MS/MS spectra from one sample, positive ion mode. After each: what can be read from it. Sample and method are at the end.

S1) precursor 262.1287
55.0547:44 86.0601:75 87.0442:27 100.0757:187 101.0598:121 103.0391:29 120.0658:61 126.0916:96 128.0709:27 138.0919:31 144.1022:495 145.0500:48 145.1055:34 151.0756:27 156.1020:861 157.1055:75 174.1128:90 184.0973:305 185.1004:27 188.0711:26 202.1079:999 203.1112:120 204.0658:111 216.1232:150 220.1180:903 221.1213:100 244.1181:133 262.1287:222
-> C11H20NO6+; most likely C11H19NO6 as [M+H]+. No structure assigned. Class: Carboxylic acids and derivatives. Estimated probability 0.99. tR 1.7 min.
Fragment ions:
55.0547: C4H7+
86.0601: C4H8NO+ (loss of C7H12O5)
100.0757: C5H10NO+ (loss of C6H10O5)
101.0598: C5H9O2+ (loss of C6H11NO4)
120.0658: C4H10NO3+ (loss of C7H10O3)
126.0916: C7H12NO+ (loss of C4H8O5)
144.1022: C7H14NO2+ (loss of C4H6O4)
145.0500: C6H9O4+ (loss of C5H11NO2)
156.1020: C8H14NO2+ (loss of C3H6O4)
174.1128: C8H16NO3+ (loss of C3H4O3)
184.0973: C9H14NO3+ (loss of C2H6O3)
202.1079: C9H16NO4+ (loss of C2H4O2)
216.1232: C10H18NO4+ (loss of CH2O2)
220.1180: C9H18NO5+ (loss of C2H2O)
244.1181: C11H18NO5+ (loss of H2O)
262.1287: precursor

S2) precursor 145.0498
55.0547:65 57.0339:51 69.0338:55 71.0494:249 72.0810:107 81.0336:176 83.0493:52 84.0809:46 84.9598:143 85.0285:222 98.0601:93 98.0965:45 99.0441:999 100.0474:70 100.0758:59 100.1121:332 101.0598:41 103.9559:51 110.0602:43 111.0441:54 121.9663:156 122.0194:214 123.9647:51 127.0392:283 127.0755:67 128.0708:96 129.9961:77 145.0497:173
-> The ion is C6H9O4+. Estimated probability 1.00. tR 1.9 min.
Fragment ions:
55.0547: C4H7+ (loss of C2H2O4)
57.0339: C3H5O+ (loss of C3H4O3)
69.0338: C4H5O+ (loss of C2H4O3)
71.0494: C4H7O+ (loss of C2H2O3)
81.0336: C5H5O+ (loss of CH2O2 + H2O)
83.0493: C5H7O+ (loss of CH2O3)
85.0285: C4H5O2+ (loss of C2H4O2)
99.0441: C5H7O2+ (loss of CH2O2)
101.0598: C5H9O2+ (loss of CO2)
127.0392: C6H7O3+ (loss of H2O)
145.0497: precursor

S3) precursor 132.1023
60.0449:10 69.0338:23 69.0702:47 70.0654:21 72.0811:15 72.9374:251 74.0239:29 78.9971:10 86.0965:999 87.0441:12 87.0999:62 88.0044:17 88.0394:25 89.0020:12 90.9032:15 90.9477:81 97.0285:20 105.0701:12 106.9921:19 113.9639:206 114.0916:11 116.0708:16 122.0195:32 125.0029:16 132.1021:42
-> C6H14NO2+; most likely C6H13NO2 as [M+H]+. No structure assigned. Class: Carboxylic acids and derivatives. Estimated probability 0.99. tR 1.6 min.
Fragment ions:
69.0702: C5H9+ (loss of CH5NO2)
86.0965: C5H12N+ (loss of CH2O2)
132.1021: precursor
Structure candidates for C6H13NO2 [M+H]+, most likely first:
Leucine, CC(C)CC(N)C(=O)O, p=0.23
Isoleucine, CCC(C)C(N)C(=O)O, p=0.12
Norleucine, CCCCC(N)C(=O)O, p=0.05
not listed, p=0.60

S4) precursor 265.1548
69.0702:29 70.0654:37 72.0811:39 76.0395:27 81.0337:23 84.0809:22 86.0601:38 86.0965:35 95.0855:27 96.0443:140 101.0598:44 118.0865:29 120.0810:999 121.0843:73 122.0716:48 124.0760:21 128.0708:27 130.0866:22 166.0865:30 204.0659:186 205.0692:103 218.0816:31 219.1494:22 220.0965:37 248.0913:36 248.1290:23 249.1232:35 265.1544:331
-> C14H21N2O3+; most likely C14H20N2O3 as [M+H]+. No structure assigned. Class: Carboxylic acids and derivatives. Estimated probability 0.97. tR 1.6 min.
Fragment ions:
96.0443: C5H6NO+ (loss of C9H15NO2)
101.0598: C5H9O2+ (loss of C9H12N2O)
120.0810: C8H10N+ (loss of C6H11NO3)
265.1544: precursor
Structure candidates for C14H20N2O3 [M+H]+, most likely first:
Phenylalanylvaline, CC(C)C(NC(=O)C(N)Cc1ccccc1)C(=O)O, p=0.22
not listed, p=0.78

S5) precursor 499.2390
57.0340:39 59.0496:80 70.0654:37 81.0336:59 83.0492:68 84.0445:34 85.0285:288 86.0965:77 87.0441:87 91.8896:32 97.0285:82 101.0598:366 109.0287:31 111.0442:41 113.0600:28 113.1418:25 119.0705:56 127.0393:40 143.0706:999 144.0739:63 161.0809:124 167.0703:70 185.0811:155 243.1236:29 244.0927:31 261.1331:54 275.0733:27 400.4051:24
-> The ion is C21H39O13+. Estimated probability 0.94. tR 1.8 min.
Fragment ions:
59.0496: C3H7O+
81.0336: C5H5O+
83.0492: C5H7O+
85.0285: C4H5O2+
87.0441: C4H7O2+
97.0285: C5H5O2+
101.0598: C5H9O2+
111.0442: C6H7O2+
119.0705: C5H11O3+
143.0706: C7H11O3+
161.0809: C7H13O4+
167.0703: C9H11O3+
185.0811: C9H13O4+
261.1331: C12H21O6+

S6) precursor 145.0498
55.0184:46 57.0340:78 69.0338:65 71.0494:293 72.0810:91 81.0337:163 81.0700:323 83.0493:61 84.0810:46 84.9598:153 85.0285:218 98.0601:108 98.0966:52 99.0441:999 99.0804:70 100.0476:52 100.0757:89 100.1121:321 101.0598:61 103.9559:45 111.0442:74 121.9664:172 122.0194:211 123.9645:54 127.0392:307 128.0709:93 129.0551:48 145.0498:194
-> The ion is C6H9O4+. Estimated probability 1.00. tR 1.7 min.
Fragment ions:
55.0184: C3H3O+ (loss of C3H6O3)
57.0340: C3H5O+ (loss of C3H4O3)
69.0338: C4H5O+ (loss of C2H4O3)
71.0494: C4H7O+ (loss of C2H2O3)
81.0337: C5H5O+ (loss of CH2O2 + H2O)
83.0493: C5H7O+ (loss of CH2O3)
85.0285: C4H5O2+ (loss of C2H4O2)
99.0441: C5H7O2+ (loss of CH2O2)
101.0598: C5H9O2+ (loss of CO2)
127.0392: C6H7O3+ (loss of H2O)
145.0498: precursor

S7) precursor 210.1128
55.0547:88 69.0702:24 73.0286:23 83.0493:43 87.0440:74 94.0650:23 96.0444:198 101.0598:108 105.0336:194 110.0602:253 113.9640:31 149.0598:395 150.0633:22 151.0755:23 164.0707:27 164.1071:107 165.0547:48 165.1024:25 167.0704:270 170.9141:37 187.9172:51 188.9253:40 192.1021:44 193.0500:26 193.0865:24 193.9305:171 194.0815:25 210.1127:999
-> The ion is C11H16NO3+. Estimated probability 0.93. tR 1.8 min.
Fragment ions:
55.0547: C4H7+ (loss of C7H9NO3)
69.0702: C5H9+ (loss of C6H7NO3)
73.0286: C3H5O2+ (loss of C8H11NO)
83.0493: C5H7O+ (loss of C6H9NO2)
87.0440: C4H7O2+ (loss of C7H9NO)
94.0650: C6H8N+ (loss of C5H8O3)
96.0444: C5H6NO+ (loss of C6H10O2)
101.0598: C5H9O2+ (loss of C6H7NO)
105.0336: C7H5O+ (loss of C4H11NO2)
110.0602: C6H8NO+ (loss of C5H8O2)
149.0598: C9H9O2+ (loss of C2H7NO)
151.0755: C9H11O2+ (loss of C2H5NO)
164.0707: C9H10NO2+ (loss of C2H6O)
164.1071: C10H14NO+ (loss of CH2O2)
165.0547: C9H9O3+ (loss of C2H7N)
167.0704: C9H11O3+ (loss of C2H5N)
192.1021: C11H14NO2+ (loss of H2O)
193.0865: C11H13O3+ (loss of NH3)
194.0815: C10H12NO3+ (loss of CH4)
210.1127: precursor

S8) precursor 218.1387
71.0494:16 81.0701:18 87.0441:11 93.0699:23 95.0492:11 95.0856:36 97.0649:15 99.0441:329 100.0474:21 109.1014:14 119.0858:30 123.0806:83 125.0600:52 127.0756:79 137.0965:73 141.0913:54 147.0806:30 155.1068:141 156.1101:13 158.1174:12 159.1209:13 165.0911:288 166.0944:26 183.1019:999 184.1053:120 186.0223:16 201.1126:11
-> C10H20NO4+; most likely C10H16O4 as [M+NH4]+. No structure assigned. Estimated probability 0.99. tR 1.8 min.
Fragment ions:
99.0441: C5H7O2+ (loss of C5H13NO2)
123.0806: C8H11O+ (loss of C2H9NO3)
125.0600: C7H9O2+ (loss of C3H11NO2)
127.0756: C7H11O2+ (loss of C3H9NO2)
137.0965: C9H13O+ (loss of CH7NO3)
141.0913: C8H13O2+ (loss of C2H7NO2)
155.1068: C9H15O2+ (loss of CH5NO2)
165.0911: C10H13O2+ (loss of 2 H2O + NH3)
183.1019: C10H15O3+ (loss of H2O + NH3)
Structure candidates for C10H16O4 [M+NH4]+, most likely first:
6,9-dioxo-decanoic acid, CC(=O)CCC(=O)CCCCC(=O)O, p=0.18
not listed, p=0.82

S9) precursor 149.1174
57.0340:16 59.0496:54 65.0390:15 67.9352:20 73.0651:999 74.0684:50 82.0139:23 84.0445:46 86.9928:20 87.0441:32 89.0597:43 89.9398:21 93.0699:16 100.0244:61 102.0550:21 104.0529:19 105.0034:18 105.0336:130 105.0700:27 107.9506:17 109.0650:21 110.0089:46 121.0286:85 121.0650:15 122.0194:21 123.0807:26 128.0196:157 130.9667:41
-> C7H17O3+; most likely C7H16O3 as [M+H]+. No structure assigned. Class: Organooxygen compounds. Estimated probability 0.95. tR 1.9 min.
Fragment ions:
59.0496: C3H7O+ (loss of C4H10O2)
73.0651: C4H9O+ (loss of C3H8O2)
89.0597: C4H9O2+ (loss of C3H8O)

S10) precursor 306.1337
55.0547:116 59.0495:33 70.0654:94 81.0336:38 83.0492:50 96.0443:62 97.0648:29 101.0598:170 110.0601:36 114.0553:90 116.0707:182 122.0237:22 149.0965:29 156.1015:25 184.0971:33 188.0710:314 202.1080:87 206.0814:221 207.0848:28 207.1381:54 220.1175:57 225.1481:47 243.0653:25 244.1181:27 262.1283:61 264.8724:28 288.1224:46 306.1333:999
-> The ion is C16H20NO5+. Estimated probability 0.97. tR 1.8 min.
Fragment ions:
55.0547: C4H7+
59.0495: C3H7O+
70.0654: C4H8N+
81.0336: C5H5O+
83.0492: C5H7O+
96.0443: C5H6NO+
97.0648: C6H9O+
101.0598: C5H9O2+
110.0601: C6H8NO+ (loss of C10H12O4)
114.0553: C5H8NO2+ (loss of C11H12O3)
116.0707: C5H10NO2+ (loss of C11H10O3)
122.0237: C6H4NO2+ (loss of C10H16O3)
149.0965: C10H13O+ (loss of C6H7NO4)
156.1015: C8H14NO2+ (loss of C8H6O3)
184.0971: C9H14NO3+ (loss of C7H6O2)
188.0710: C11H10NO2+ (loss of C5H10O3)
202.1080: C9H16NO4+ (loss of C7H4O)
206.0814: C11H12NO3+ (loss of C5H8O2)
207.1381: C13H19O2+ (loss of C3HNO3)
243.0653: C14H11O4+ (loss of C2H9NO)
306.1333: precursor

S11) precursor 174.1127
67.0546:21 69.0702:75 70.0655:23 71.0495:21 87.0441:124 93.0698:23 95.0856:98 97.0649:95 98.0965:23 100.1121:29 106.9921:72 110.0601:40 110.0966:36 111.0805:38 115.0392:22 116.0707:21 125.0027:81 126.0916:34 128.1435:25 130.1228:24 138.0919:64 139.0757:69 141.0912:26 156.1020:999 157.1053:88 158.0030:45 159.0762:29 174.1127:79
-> The ion is C8H16NO3+. Estimated probability 0.94. tR 1.9 min.
Fragment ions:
69.0702: C5H9+ (loss of C3H7NO3)
87.0441: C4H7O2+ (loss of C4H9NO)
95.0856: C7H11+ (loss of CH5NO3)
97.0649: C6H9O+ (loss of C2H7NO2)
110.0601: C6H8NO+ (loss of C2H8O2)
138.0919: C8H12NO+ (loss of 2 H2O)
139.0757: C8H11O2+ (loss of H2O + NH3)
156.1020: C8H14NO2+ (loss of H2O)
174.1127: precursor

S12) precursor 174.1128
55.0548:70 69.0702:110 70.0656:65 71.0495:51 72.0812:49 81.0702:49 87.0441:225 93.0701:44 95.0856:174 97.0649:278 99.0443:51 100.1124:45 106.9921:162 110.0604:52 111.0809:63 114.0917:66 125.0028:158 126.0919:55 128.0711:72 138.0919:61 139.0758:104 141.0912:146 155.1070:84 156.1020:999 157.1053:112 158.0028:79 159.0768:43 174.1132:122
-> The ion is C8H16NO3+. Estimated probability 0.94. tR 1.6 min.
Fragment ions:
55.0548: C4H7+ (loss of C4H9NO3)
69.0702: C5H9+ (loss of C3H7NO3)
70.0656: C4H8N+ (loss of C4H8O3)
71.0495: C4H7O+ (loss of C4H9NO2)
72.0812: C4H10N+ (loss of C4H6O3)
81.0702: C6H9+ (loss of C2H7NO3)
87.0441: C4H7O2+ (loss of C4H9NO)
93.0701: C7H9+ (loss of CH7NO3)
95.0856: C7H11+ (loss of CH5NO3)
97.0649: C6H9O+ (loss of C2H7NO2)
99.0443: C5H7O2+ (loss of C3H9NO)
100.1124: C6H14N+ (loss of C2H2O3)
110.0604: C6H8NO+ (loss of C2H8O2)
111.0809: C7H11O+ (loss of CH5NO2)
114.0917: C6H12NO+ (loss of C2H4O2)
126.0919: C7H12NO+ (loss of CH4O2)
128.0711: C6H10NO2+ (loss of C2H6O)
138.0919: C8H12NO+ (loss of 2 H2O)
139.0758: C8H11O2+ (loss of H2O + NH3)
156.1020: C8H14NO2+ (loss of H2O)
174.1132: precursor

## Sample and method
Species: Homo sapiens
Mass spectrometer: Q Exactive
Study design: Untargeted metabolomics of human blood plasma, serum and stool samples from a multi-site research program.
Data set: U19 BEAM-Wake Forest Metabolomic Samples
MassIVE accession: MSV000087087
